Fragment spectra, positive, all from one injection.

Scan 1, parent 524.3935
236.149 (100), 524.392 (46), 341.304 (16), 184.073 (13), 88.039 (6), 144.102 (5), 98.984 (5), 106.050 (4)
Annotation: Lipid: LDGTS 20:3 (C30H53NO6, [M+H]+). Elutes at 13.7 min.
Peak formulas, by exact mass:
  88.039 C3H6NO2+
  106.050 C3H8NO3+
  144.102 C7H14NO2+
  236.149 C10H22NO5+
  341.304 C21H41O3+
  524.392 C30H54NO6+ precursor

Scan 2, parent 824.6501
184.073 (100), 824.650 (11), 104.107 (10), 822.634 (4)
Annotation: C48H91NO7P+; most likely C48H90NO7P as [M+H]+. No structure assigned. Likely class: Glycerophospholipids. Estimated probability 0.93. Elutes at 23.6 min.
Peak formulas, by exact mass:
  104.107 C5H14NO+
  184.073 C5H15NO4P+
  824.650 C48H91NO7P+ precursor

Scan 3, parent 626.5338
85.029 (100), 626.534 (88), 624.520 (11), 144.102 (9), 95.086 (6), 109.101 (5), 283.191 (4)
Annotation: Level 4: C37H72NO6+. Elutes at 21.0 min.
Peak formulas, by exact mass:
  85.029 C4H5O2+
  95.086 C7H11+
  109.101 C8H13+
  283.191 C16H27O4+
  626.534 C37H72NO6+ precursor

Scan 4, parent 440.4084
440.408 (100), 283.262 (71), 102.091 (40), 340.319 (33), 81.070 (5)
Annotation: Composition C27H54NO3+; not identified further. Estimated probability 0.96. Elutes at 15.5 min.
Peak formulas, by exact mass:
  81.070 C6H9+
  102.091 C5H12NO+
  283.262 C18H35O2+
  440.408 C27H54NO3+ precursor

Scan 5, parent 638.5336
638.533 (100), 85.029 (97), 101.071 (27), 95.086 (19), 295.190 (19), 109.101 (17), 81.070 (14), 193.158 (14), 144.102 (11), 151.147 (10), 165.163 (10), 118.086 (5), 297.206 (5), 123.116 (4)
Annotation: The ion is best explained as C38H72NO6+. Elutes at 21.0 min.
Peak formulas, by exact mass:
  81.070 C6H9+
  85.029 C4H5O2+
  95.086 C7H11+
  109.101 C8H13+
  123.116 C9H15+
  151.147 C11H19+
  165.163 C12H21+
  193.158 C13H21O+
  295.190 C17H27O4+
  297.206 C17H29O4+
  638.533 C38H72NO6+ precursor

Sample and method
Organism: Orbicella faveolata
Mass spectrometer: impact II
Preparation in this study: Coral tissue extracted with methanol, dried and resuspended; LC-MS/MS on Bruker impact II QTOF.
Material: coral tissue extract
Time: Summer
Project: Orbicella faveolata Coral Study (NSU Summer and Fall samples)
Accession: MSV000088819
